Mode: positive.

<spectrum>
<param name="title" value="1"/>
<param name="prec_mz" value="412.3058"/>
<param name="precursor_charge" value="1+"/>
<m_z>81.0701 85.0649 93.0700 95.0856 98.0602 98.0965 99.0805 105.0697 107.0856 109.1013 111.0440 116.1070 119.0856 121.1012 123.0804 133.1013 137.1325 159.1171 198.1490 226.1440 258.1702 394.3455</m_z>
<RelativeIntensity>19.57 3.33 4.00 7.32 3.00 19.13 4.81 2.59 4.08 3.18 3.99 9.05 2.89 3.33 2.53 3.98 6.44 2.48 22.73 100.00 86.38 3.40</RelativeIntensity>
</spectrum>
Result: Ion formula C23H42NO5+; adduct and structure open. Estimated probability 0.95. Elutes at 10.2 min.
Peak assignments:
- m/z 258.1702 C13H24NO4+ (C10H18O lost)
- m/z 226.1440 C12H20NO3+ (C11H22O2 lost)
- m/z 198.1490 C11H20NO2+
- m/z 137.1325 C10H17+
- m/z 116.1070 C6H14NO+
- m/z 107.0856 C8H11+
- m/z 99.0805 C6H11O+
- m/z 98.0965 C6H12N+
- m/z 95.0856 C7H11+
- m/z 93.0700 C7H9+
- m/z 81.0701 C6H9+

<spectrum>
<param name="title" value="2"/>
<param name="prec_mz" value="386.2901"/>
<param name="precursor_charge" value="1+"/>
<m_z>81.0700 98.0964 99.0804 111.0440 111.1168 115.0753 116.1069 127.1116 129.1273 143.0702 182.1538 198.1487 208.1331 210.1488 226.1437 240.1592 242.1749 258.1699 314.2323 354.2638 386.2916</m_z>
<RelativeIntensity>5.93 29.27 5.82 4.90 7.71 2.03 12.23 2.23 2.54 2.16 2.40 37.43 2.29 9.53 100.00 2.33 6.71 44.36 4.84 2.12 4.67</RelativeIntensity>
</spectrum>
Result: Ion formula C21H40NO5+; adduct and structure open. Estimated probability 0.97. Elutes at 10.1 min.
Peak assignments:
- m/z 386.2916 C21H40NO5+ precursor
- m/z 314.2323 C17H32NO4+ (C4H8O lost)
- m/z 258.1699 C13H24NO4+ (C8H16O lost)
- m/z 242.1749 C13H24NO3+ (C8H16O2 lost)
- m/z 226.1437 C12H20NO3+ (C9H20O2 lost)
- m/z 210.1488 C12H20NO2+ (C9H20O3 lost)
- m/z 198.1487 C11H20NO2+ (C10H20O3 lost)
- m/z 116.1069 C6H14NO+
- m/z 111.1168 C8H15+
- m/z 111.0440 C6H7O2+
- m/z 99.0804 C6H11O+
- m/z 98.0964 C6H12N+
- m/z 81.0700 C6H9+

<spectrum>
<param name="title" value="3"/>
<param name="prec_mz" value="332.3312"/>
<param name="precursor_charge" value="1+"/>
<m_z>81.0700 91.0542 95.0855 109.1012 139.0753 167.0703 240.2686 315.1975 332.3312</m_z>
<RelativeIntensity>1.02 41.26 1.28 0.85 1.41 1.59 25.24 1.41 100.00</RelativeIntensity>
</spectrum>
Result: Ion formula C23H42N+; adduct and structure open. Estimated probability 1.00. Elutes at 10.2 min.
Peak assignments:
- m/z 332.3312 C23H42N+ precursor
- m/z 240.2686 C16H34N+ (C7H8 lost)
- m/z 91.0542 C7H7+

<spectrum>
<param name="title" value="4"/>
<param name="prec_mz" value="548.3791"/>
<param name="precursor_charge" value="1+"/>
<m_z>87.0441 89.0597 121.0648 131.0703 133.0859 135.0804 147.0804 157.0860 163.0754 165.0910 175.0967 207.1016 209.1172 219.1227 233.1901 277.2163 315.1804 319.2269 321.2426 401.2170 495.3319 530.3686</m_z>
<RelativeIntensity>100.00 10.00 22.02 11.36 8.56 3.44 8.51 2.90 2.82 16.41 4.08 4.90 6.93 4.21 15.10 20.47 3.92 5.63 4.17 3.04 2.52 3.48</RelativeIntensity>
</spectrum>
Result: Ion C28H54NO9+, likely [M+NH4]+ of C28H50O9; structure open. Estimated probability 0.95. Elutes at 10.2 min.
Peak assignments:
- m/z 277.2163 C18H29O2+
- m/z 233.1901 C16H25O+
- m/z 219.1227 C10H19O5+
- m/z 209.1172 C12H17O3+
- m/z 207.1016 C12H15O3+
- m/z 175.0967 C8H15O4+
- m/z 165.0910 C10H13O2+
- m/z 147.0804 C10H11O+
- m/z 133.0859 C6H13O3+
- m/z 131.0703 C6H11O3+
- m/z 121.0648 C8H9O+
- m/z 89.0597 C4H9O2+
- m/z 87.0441 C4H7O2+

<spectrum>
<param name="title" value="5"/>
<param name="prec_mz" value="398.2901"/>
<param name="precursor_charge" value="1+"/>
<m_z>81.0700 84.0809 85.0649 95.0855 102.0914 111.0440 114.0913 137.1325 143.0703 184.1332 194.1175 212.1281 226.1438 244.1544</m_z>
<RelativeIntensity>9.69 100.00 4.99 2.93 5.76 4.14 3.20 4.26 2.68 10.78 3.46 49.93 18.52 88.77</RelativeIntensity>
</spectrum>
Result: Ion formula C22H40NO5+; adduct and structure open. Estimated probability 0.92. Elutes at 10.1 min.
Peak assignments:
- m/z 244.1544 C12H22NO4+ (C10H18O lost)
- m/z 226.1438 C12H20NO3+ (C10H20O2 lost)
- m/z 212.1281 C11H18NO3+ (C11H22O2 lost)
- m/z 184.1332 C10H18NO2+
- m/z 137.1325 C10H17+
- m/z 111.0440 C6H7O2+
- m/z 102.0914 C5H12NO+
- m/z 85.0649 C5H9O+
- m/z 84.0809 C5H10N+
- m/z 81.0700 C6H9+

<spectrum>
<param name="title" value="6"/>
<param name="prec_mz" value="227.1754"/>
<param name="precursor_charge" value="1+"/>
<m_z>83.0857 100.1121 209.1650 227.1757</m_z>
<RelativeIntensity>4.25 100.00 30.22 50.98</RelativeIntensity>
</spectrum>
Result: Ion formula C12H23N2O2+; adduct and structure open. Estimated probability 1.00. Elutes at 10.2 min.
Peak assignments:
- m/z 227.1757 C12H23N2O2+ precursor
- m/z 209.1650 C12H21N2O+ (H2O lost)
- m/z 100.1121 C6H14N+ (C6H9NO2 lost)
- m/z 83.0857 C6H11+ (C6H12N2O2 lost)

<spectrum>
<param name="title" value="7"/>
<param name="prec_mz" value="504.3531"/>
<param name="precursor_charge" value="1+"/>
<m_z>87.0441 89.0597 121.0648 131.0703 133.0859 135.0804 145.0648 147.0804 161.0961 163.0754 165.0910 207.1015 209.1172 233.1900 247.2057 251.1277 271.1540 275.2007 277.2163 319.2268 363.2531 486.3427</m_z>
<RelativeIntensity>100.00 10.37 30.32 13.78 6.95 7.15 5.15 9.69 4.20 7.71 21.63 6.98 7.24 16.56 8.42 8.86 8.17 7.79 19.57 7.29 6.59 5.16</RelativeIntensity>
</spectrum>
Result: Ion C26H50NO8+, likely [M+NH4]+ of C26H46O8; structure open. Estimated probability 0.85. Elutes at 10.2 min.
Peak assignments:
- m/z 486.3427 C26H48NO7+ (H2O lost)
- m/z 277.2163 C18H29O2+
- m/z 275.2007 C18H27O2+
- m/z 271.1540 C14H23O5+
- m/z 251.1277 C14H19O4+
- m/z 247.2057 C17H27O+
- m/z 233.1900 C16H25O+
- m/z 209.1172 C12H17O3+
- m/z 207.1015 C12H15O3+
- m/z 165.0910 C10H13O2+
- m/z 163.0754 C10H11O2+
- m/z 161.0961 C11H13O+
- m/z 147.0804 C10H11O+
- m/z 145.0648 C10H9O+
- m/z 135.0804 C9H11O+
- m/z 133.0859 C6H13O3+
- m/z 131.0703 C6H11O3+
- m/z 121.0648 C8H9O+
- m/z 89.0597 C4H9O2+
- m/z 87.0441 C4H7O2+

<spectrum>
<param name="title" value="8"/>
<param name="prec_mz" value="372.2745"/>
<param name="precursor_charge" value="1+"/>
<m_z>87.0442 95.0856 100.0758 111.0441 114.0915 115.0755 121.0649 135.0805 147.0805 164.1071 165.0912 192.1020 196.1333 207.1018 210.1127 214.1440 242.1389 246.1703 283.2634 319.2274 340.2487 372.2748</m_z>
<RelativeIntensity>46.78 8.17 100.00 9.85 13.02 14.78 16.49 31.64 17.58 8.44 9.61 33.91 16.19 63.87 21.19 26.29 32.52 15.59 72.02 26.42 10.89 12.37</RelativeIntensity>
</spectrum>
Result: Ion C20H38NO5+, likely [M+H]+ of C20H37NO5; structure open. Estimated probability 0.83. Elutes at 10.2 min.
Peak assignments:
- m/z 372.2748 C20H38NO5+ precursor
- m/z 340.2487 C19H34NO4+ (CH4O lost)
- m/z 319.2274 C20H31O3+ (2 H2O + NH3 lost)
- m/z 283.2634 C18H35O2+ (C2H3NO3 lost)
- m/z 246.1703 C12H24NO4+ (C8H14O lost)
- m/z 242.1389 C12H20NO4+ (C8H18O lost)
- m/z 214.1440 C11H20NO3+ (C9H18O2 lost)
- m/z 196.1333 C11H18NO2+ (C9H20O3 lost)
- m/z 192.1020 C11H14NO2+ (C9H24O3 lost)
- m/z 165.0912 C10H13O2+
- m/z 164.1071 C10H14NO+
- m/z 147.0805 C10H11O+
- m/z 135.0805 C9H11O+
- m/z 121.0649 C8H9O+
- m/z 115.0755 C6H11O2+
- m/z 114.0915 C6H12NO+
- m/z 111.0441 C6H7O2+
- m/z 100.0758 C5H10NO+
- m/z 95.0856 C7H11+
- m/z 87.0442 C4H7O2+

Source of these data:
Source given for the study: environmental samples
Acquired on: Q Exactive
Study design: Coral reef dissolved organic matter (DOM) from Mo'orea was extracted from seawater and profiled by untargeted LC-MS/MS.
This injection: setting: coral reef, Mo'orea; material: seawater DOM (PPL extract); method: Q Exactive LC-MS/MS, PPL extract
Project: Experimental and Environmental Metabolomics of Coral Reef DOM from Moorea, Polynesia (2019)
